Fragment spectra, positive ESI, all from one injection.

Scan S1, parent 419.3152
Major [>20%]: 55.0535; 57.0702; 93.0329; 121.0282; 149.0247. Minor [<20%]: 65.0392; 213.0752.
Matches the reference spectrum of Diisononyl phthalate. Formula C26H42O4, ion [M+H]+, structure CC(C)CCCCCCOC(=O)c1ccccc1C(=O)OCCCCCCC(C)C. Isomers are not excluded. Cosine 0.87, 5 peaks. Retention time: 814 s.
Annotated peaks: m/z 57.0702 C4H9+; m/z 65.0392 C5H5+; m/z 93.0329 C6H5O+; m/z 121.0282 C7H5O2+

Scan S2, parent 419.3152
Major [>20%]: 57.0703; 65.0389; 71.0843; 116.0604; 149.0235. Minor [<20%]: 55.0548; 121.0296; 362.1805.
Putatively Diisononyl phthalate (C26H42O4, [M+H]+): CC(C)CCCCCCOC(=O)c1ccccc1C(=O)OCCCCCCC(C)C Stereochemistry is not determined. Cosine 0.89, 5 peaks. Retention time: 816 s.
Annotated peaks: m/z 57.0703 C4H9+; m/z 65.0389 C5H5+; m/z 149.0235 C8H5O3+

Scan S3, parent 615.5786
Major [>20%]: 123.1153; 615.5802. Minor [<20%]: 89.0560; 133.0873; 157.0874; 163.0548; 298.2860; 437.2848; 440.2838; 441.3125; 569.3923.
No confident match or formula. Retention time: 817 s.

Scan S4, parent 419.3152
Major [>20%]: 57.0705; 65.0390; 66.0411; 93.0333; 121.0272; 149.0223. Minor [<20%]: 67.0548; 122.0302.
Diisononyl phthalate, C26H42O4, [M+H]+, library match (level 2). SMILES CC(C)CCCCCCOC(=O)c1ccccc1C(=O)OCCCCCCC(C)C Isomers are not excluded. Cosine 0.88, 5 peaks. Retention time: 820 s.
Annotated peaks: m/z 57.0705 C4H9+; m/z 65.0390 C5H5+; m/z 93.0333 C6H5O+; m/z 149.0223 C8H5O3+

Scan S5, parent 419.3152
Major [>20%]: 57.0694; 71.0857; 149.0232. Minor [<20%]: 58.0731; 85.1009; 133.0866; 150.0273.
The ion is best explained as C26H43O4+. Retention time: 822 s.
Annotated peaks: m/z 57.0694 C4H9+; m/z 71.0857 C5H11+; m/z 85.1009 C6H13+; m/z 149.0232 C8H5O3+

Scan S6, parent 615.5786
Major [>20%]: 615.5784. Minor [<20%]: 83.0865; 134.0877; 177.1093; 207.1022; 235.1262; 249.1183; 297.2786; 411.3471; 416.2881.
Not annotated. Retention time: 827 s.

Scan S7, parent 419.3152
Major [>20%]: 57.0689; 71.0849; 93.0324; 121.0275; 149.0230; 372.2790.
Neutral formula C26H42O4 ([M+H]+); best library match Diisononyl phthalate, SMILES c1ccc(C(=O)OCCCCCCC(C)C)c(C(=O)OCCCCCCC(C)C)c1. A positional isomer or stereoisomer could give the same spectrum. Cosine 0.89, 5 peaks. Retention time: 831 s.
Annotated peaks: m/z 57.0689 C4H9+; m/z 71.0849 C5H11+; m/z 121.0275 C7H5O2+; m/z 149.0230 C8H5O3+

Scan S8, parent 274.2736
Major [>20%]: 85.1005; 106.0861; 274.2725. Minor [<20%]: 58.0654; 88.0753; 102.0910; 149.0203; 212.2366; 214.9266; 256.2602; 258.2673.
Composition C16H36NO2+; not identified further. Estimated probability 1.00. Retention time: 833 s.
Annotated peaks: m/z 85.1005 C6H13+ loss of C10H23NO2; m/z 212.2366 C14H30N+ loss of C2H6O2; m/z 274.2725 C16H36NO2+ precursor

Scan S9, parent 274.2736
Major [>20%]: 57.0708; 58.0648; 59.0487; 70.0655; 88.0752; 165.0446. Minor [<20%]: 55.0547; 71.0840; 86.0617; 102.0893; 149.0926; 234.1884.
Composition C16H36NO2+; not identified further. Estimated probability 0.99. Retention time: 840 s.
Annotated peaks: m/z 55.0547 C4H7+; m/z 57.0708 C4H9+; m/z 58.0648 C3H8N+; m/z 59.0487 C3H7O+; m/z 70.0655 C4H8N+; m/z 88.0752 C4H10NO+ loss of C12H26O
Ranked candidates: 16% Lauryldiethanolamine, CCCCCCCCCCCCN(CCO)CCO as [M+H]+; 5% 2-[2-ethyldecyl(2-hydroxyethyl)amino]ethanol, CCCCCCCCC(CC)CN(CCO)CCO as [M+H]+; 4% Palmitic acid, CCCCCCCCCCCCCCCC(=O)O as [M+NH4]+; 75% something else

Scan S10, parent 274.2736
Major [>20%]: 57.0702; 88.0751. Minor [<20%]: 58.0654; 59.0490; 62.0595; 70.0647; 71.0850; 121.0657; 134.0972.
Composition C16H36NO2+; not identified further. Estimated probability 0.99. Retention time: 842 s.
Annotated peaks: m/z 57.0702 C4H9+; m/z 59.0490 C3H7O+; m/z 62.0595 C2H8NO+; m/z 70.0647 C4H8N+; m/z 71.0850 C5H11+; m/z 88.0751 C4H10NO+ loss of C12H26O
Ranked candidates: 16% Lauryldiethanolamine, CCCCCCCCCCCCN(CCO)CCO as [M+H]+; 5% 2-[2-ethyldecyl(2-hydroxyethyl)amino]ethanol, CCCCCCCCC(CC)CN(CCO)CCO as [M+H]+; 4% Palmitic acid, CCCCCCCCCCCCCCCC(=O)O as [M+NH4]+; 75% something else

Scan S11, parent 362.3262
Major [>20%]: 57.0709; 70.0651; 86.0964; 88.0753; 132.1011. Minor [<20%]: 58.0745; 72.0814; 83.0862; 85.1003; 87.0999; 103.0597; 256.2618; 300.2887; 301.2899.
Composition C20H44NO4+; not identified further. Estimated probability 0.97. Retention time: 845 s.
Annotated peaks: m/z 70.0651 C4H8N+; m/z 72.0814 C4H10N+; m/z 83.0862 C6H11+; m/z 85.1003 C6H13+; m/z 86.0964 C5H12N+; m/z 88.0753 C4H10NO+; m/z 132.1011 C6H14NO2+; m/z 300.2887 C18H38NO2+ loss of C2H6O2
Ranked candidates for C20H43NO4 [M+H]+: 17% CCCCCCCCCCCCN(CCOCCO)CCOCCO; 83% something else

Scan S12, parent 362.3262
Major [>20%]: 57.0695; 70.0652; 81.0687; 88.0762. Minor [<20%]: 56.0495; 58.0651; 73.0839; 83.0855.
Likely formula C20H43NO4 ([M+H]+, ion C20H44NO4+). Estimated probability 0.91. Retention time: 845 s.
Annotated peaks: m/z 56.0495 C3H6N+; m/z 57.0695 C4H9+; m/z 58.0651 C3H8N+; m/z 70.0652 C4H8N+; m/z 83.0855 C6H11+; m/z 88.0762 C4H10NO+
Ranked candidates for C20H43NO4 [M+H]+: 22% CCCCCCCCCCCCN(CCOCCO)CCOCCO; 5% CCCCCCCCCCCCOCCOCCN(CCO)CCO (in silico); 73% something else

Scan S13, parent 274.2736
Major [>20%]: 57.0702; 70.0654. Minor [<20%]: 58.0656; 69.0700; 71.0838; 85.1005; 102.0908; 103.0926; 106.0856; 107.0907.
Composition C16H36NO2+; not identified further. Estimated probability 0.99. Retention time: 846 s.
Annotated peaks: m/z 57.0702 C4H9+; m/z 69.0700 C5H9+; m/z 85.1005 C6H13+ loss of C10H23NO2

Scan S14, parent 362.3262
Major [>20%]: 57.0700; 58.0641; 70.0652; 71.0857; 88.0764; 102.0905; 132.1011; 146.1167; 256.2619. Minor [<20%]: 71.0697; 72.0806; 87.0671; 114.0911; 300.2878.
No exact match. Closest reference: Lauryldiethanolamine, CCCCCCCCCCCCN(CCO)CCO ([M+H]+ 274.2741), shifted by +88.0524 (+C4H8O2). Formula C20H43NO4, [M+H]+. The link is tentative. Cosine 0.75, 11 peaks. Retention time: 847 s.
Annotated peaks: m/z 57.0700 C4H9+; m/z 70.0652 C4H8N+; m/z 71.0857 C5H11+; m/z 72.0806 C4H10N+; m/z 88.0764 C4H10NO+; m/z 102.0905 C5H12NO+; m/z 146.1167 C7H16NO2+; m/z 256.2619 C16H34NO+ loss of C4H10O3; m/z 300.2878 C18H38NO2+ loss of C2H6O2

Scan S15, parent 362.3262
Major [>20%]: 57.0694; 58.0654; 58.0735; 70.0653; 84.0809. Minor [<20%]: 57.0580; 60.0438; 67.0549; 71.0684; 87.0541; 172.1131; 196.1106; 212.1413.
Composition C20H44NO4+; not identified further. Estimated probability 0.98. Retention time: 848 s.
Annotated peaks: m/z 57.0694 C4H9+; m/z 58.0654 C3H8N+; m/z 60.0438 C2H6NO+; m/z 67.0549 C5H7+; m/z 70.0653 C4H8N+; m/z 84.0809 C5H10N+

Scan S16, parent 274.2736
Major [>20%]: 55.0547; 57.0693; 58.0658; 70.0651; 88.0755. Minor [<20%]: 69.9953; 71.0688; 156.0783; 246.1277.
Composition C16H36NO2+; not identified further. Estimated probability 0.99. Retention time: 850 s.
Annotated peaks: m/z 55.0547 C4H7+; m/z 57.0693 C4H9+; m/z 58.0658 C3H8N+; m/z 70.0651 C4H8N+; m/z 88.0755 C4H10NO+ loss of C12H26O
Ranked candidates: 16% Lauryldiethanolamine, CCCCCCCCCCCCN(CCO)CCO as [M+H]+; 5% 2-[2-ethyldecyl(2-hydroxyethyl)amino]ethanol, CCCCCCCCC(CC)CN(CCO)CCO as [M+H]+; 4% Palmitic acid, CCCCCCCCCCCCCCCC(=O)O as [M+NH4]+; 75% something else

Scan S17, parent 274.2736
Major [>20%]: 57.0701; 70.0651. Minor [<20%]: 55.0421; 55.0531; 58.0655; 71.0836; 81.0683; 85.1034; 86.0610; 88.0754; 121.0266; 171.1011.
Composition C16H36NO2+; not identified further. Estimated probability 0.98. Retention time: 854 s.
Annotated peaks: m/z 57.0701 C4H9+

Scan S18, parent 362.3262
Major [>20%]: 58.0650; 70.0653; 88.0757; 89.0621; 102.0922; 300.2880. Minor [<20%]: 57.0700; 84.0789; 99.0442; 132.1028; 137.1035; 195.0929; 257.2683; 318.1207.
Composition C20H44NO4+; not identified further. Estimated probability 0.97. Retention time: 854 s.
Annotated peaks: m/z 57.0700 C4H9+; m/z 58.0650 C3H8N+; m/z 70.0653 C4H8N+; m/z 88.0757 C4H10NO+; m/z 99.0442 C5H7O2+; m/z 102.0922 C5H12NO+; m/z 132.1028 C6H14NO2+; m/z 300.2880 C18H38NO2+ loss of C2H6O2
Ranked candidates for C20H43NO4 [M+H]+: 37% CCCCCCCCCCCCN(CCOCCO)CCOCCO; 63% something else

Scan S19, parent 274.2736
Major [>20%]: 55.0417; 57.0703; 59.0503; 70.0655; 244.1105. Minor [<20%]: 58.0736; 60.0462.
Composition C16H36NO2+; not identified further. Estimated probability 0.99. Retention time: 856 s.
Annotated peaks: m/z 57.0703 C4H9+; m/z 70.0655 C4H8N+
Ranked candidates: 15% Lauryldiethanolamine, CCCCCCCCCCCCN(CCO)CCO as [M+H]+; 5% 2-[2-ethyldecyl(2-hydroxyethyl)amino]ethanol, CCCCCCCCC(CC)CN(CCO)CCO as [M+H]+; 4% Palmitic acid, CCCCCCCCCCCCCCCC(=O)O as [M+NH4]+; 76% something else

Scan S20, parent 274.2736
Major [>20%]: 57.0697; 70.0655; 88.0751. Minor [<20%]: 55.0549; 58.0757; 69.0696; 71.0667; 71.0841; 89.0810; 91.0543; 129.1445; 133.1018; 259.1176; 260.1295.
Composition C16H36NO2+; not identified further. Estimated probability 0.99. Retention time: 860 s.
Annotated peaks: m/z 55.0549 C4H7+; m/z 57.0697 C4H9+; m/z 69.0696 C5H9+; m/z 70.0655 C4H8N+; m/z 88.0751 C4H10NO+ loss of C12H26O
Ranked candidates: 16% Lauryldiethanolamine, CCCCCCCCCCCCN(CCO)CCO as [M+H]+; 5% 2-[2-ethyldecyl(2-hydroxyethyl)amino]ethanol, CCCCCCCCC(CC)CN(CCO)CCO as [M+H]+; 4% Palmitic acid, CCCCCCCCCCCCCCCC(=O)O as [M+NH4]+; 75% something else

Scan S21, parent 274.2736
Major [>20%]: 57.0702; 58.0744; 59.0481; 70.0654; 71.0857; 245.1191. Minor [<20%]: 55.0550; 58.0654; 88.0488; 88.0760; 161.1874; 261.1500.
Composition C16H36NO2+; not identified further. Estimated probability 0.99. Retention time: 861 s.
Annotated peaks: m/z 55.0550 C4H7+; m/z 57.0702 C4H9+; m/z 58.0654 C3H8N+; m/z 59.0481 C3H7O+; m/z 70.0654 C4H8N+; m/z 71.0857 C5H11+; m/z 88.0760 C4H10NO+ loss of C12H26O
Ranked candidates: 16% Lauryldiethanolamine, CCCCCCCCCCCCN(CCO)CCO as [M+H]+; 5% 2-[2-ethyldecyl(2-hydroxyethyl)amino]ethanol, CCCCCCCCC(CC)CN(CCO)CCO as [M+H]+; 4% Palmitic acid, CCCCCCCCCCCCCCCC(=O)O as [M+NH4]+; 75% something else

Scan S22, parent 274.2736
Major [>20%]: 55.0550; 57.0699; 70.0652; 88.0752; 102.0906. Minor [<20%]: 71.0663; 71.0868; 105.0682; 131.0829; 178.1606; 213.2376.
Composition C16H36NO2+; not identified further. Estimated probability 0.99. Retention time: 862 s.
Annotated peaks: m/z 55.0550 C4H7+; m/z 57.0699 C4H9+; m/z 70.0652 C4H8N+; m/z 88.0752 C4H10NO+ loss of C12H26O; m/z 102.0906 C5H12NO+ loss of C11H24O
Ranked candidates: 16% Lauryldiethanolamine, CCCCCCCCCCCCN(CCO)CCO as [M+H]+; 5% 2-[2-ethyldecyl(2-hydroxyethyl)amino]ethanol, CCCCCCCCC(CC)CN(CCO)CCO as [M+H]+; 4% Palmitic acid, CCCCCCCCCCCCCCCC(=O)O as [M+NH4]+; 75% something else

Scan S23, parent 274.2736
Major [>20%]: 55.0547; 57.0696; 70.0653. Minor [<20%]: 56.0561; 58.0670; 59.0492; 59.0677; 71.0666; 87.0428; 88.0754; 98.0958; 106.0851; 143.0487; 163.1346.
Composition C16H36NO2+; not identified further. Estimated probability 0.99. Retention time: 863 s.
Annotated peaks: m/z 55.0547 C4H7+; m/z 57.0696 C4H9+; m/z 59.0492 C3H7O+; m/z 70.0653 C4H8N+; m/z 98.0958 C6H12N+ loss of C10H24O2
Ranked candidates: 16% Lauryldiethanolamine, CCCCCCCCCCCCN(CCO)CCO as [M+H]+; 5% 2-[2-ethyldecyl(2-hydroxyethyl)amino]ethanol, CCCCCCCCC(CC)CN(CCO)CCO as [M+H]+; 4% Palmitic acid, CCCCCCCCCCCCCCCC(=O)O as [M+NH4]+; 75% something else

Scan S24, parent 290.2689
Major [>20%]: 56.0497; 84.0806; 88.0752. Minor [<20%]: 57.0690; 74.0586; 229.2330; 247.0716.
Composition C16H36NO3+; not identified further. Estimated probability 1.00. Retention time: 866 s.
Annotated peaks: m/z 56.0497 C3H6N+; m/z 57.0690 C4H9+; m/z 84.0806 C5H10N+; m/z 88.0752 C4H10NO+

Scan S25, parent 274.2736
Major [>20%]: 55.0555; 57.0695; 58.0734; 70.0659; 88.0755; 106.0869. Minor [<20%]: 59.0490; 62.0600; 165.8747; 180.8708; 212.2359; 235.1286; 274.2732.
Composition C16H36NO2+; not identified further. Estimated probability 0.99. Retention time: 866 s.
Annotated peaks: m/z 57.0695 C4H9+; m/z 59.0490 C3H7O+; m/z 62.0600 C2H8NO+; m/z 70.0659 C4H8N+; m/z 88.0755 C4H10NO+ loss of C12H26O; m/z 106.0869 C4H12NO2+ loss of C12H24; m/z 274.2732 C16H36NO2+ precursor
Ranked candidates: 16% Lauryldiethanolamine, CCCCCCCCCCCCN(CCO)CCO as [M+H]+; 5% 2-[2-ethyldecyl(2-hydroxyethyl)amino]ethanol, CCCCCCCCC(CC)CN(CCO)CCO as [M+H]+; 4% Palmitic acid, CCCCCCCCCCCCCCCC(=O)O as [M+NH4]+; 75% something else

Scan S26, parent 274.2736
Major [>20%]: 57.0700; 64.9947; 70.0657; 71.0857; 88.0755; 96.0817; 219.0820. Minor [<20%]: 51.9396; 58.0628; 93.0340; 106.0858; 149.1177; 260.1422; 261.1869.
Composition C16H36NO2+; not identified further. Estimated probability 0.99. Retention time: 869 s.
Annotated peaks: m/z 57.0700 C4H9+; m/z 71.0857 C5H11+

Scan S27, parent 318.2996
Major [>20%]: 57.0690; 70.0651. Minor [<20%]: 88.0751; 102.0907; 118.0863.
Composition C18H40NO3+; not identified further. Estimated probability 1.00. Retention time: 870 s.
Annotated peaks: m/z 57.0690 C4H9+; m/z 70.0651 C4H8N+; m/z 88.0751 C4H10NO+; m/z 102.0907 C5H12NO+; m/z 118.0863 C5H12NO2+
Ranked candidates: 18% 1-[bis(2-hydroxyethyl)amino]tetradecan-2-ol, CCCCCCCCCCCCC(O)CN(CCO)CCO as [M+H]+; 3% 10(S)-Hydroxyoctadecanoic acid, CCCCCCCCC(O)CCCCCCCCC(=O)O as [M+NH4]+; 79% something else

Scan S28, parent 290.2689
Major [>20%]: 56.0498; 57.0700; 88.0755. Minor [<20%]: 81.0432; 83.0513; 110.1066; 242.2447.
Composition C16H36NO3+; not identified further. Estimated probability 0.99. Retention time: 870 s.
Annotated peaks: m/z 56.0498 C3H6N+; m/z 57.0700 C4H9+; m/z 88.0755 C4H10NO+
Ranked candidates for C16H35NO3 [M+H]+: 38% N,N-bis(2-hydroxyethyl)dodecan-1-amine oxide, CCCCCCCCCCCC[N+]([O-])(CCO)CCO; 62% something else

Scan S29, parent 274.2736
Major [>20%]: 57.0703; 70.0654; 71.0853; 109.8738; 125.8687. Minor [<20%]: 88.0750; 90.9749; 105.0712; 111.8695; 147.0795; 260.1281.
Composition C16H36NO2+; not identified further. Estimated probability 0.99. Retention time: 872 s.
Annotated peaks: m/z 57.0703 C4H9+; m/z 71.0853 C5H11+

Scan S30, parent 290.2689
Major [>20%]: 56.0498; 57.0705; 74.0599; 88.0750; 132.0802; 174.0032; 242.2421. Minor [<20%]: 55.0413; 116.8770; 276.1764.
Composition C16H36NO3+; not identified further. Estimated probability 1.00. Retention time: 874 s.
Annotated peaks: m/z 56.0498 C3H6N+; m/z 57.0705 C4H9+; m/z 74.0599 C3H8NO+; m/z 88.0750 C4H10NO+

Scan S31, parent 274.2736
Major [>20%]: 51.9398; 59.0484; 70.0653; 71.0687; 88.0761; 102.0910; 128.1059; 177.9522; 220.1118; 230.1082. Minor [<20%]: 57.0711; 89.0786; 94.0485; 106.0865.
Likely formula C16H35NO2 ([M+H]+, ion C16H36NO2+). Estimated probability 0.91. Retention time: 879 s.
Annotated peaks: m/z 59.0484 C3H7O+; m/z 70.0653 C4H8N+; m/z 88.0761 C4H10NO+ loss of C12H26O; m/z 102.0910 C5H12NO+ loss of C11H24O; m/z 106.0865 C4H12NO2+ loss of C12H24; m/z 128.1059 C7H14NO+ loss of C9H22O
Ranked candidates: 30% Lauryldiethanolamine, CCCCCCCCCCCCN(CCO)CCO as [M+H]+; 30% Palmitic acid, CCCCCCCCCCCCCCCC(=O)O as [M+NH4]+; 40% something else

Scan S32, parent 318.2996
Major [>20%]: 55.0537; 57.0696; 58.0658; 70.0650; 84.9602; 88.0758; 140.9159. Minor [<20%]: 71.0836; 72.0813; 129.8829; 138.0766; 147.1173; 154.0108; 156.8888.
Composition C18H40NO3+; not identified further. Estimated probability 0.99. Retention time: 888 s.
Annotated peaks: m/z 55.0537 C4H7+; m/z 57.0696 C4H9+; m/z 58.0658 C3H8N+; m/z 70.0650 C4H8N+; m/z 72.0813 C4H10N+; m/z 88.0758 C4H10NO+; m/z 147.1173 C11H15+ loss of C7H25NO3

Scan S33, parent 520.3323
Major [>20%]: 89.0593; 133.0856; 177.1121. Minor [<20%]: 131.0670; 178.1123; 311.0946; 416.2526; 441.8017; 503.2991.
undecaethylene glycol, OCCOCCOCCOCCOCCOCCOCCOCCOCCOCCOCCO or a close isomer (C22H46O12, [M+NH4]+). Estimated probability 0.94. Retention time: 889 s.
Annotated peaks: m/z 89.0593 C4H9O2+; m/z 133.0856 C6H13O3+; m/z 177.1121 C8H17O4+
Ranked candidates for C22H46O12 [M+NH4]+: 47% undecaethylene glycol, OCCOCCOCCOCCOCCOCCOCCOCCOCCOCCOCCO; 53% something else

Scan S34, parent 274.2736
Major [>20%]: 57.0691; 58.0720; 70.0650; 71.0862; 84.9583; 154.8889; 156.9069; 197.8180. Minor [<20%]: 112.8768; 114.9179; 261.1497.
Composition C16H36NO2+; not identified further. Estimated probability 1.00. Retention time: 900 s.
Annotated peaks: m/z 57.0691 C4H9+; m/z 70.0650 C4H8N+; m/z 71.0862 C5H11+
Ranked candidates: 43% Lauryldiethanolamine, CCCCCCCCCCCCN(CCO)CCO as [M+H]+; 3% Octyl octanoate, CCCCCCCCOC(=O)CCCCCCC as [M+NH4]+; 54% something else

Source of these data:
Species: Tunicata
Instrument: 6545 Q-TOF LC/MS
Preparation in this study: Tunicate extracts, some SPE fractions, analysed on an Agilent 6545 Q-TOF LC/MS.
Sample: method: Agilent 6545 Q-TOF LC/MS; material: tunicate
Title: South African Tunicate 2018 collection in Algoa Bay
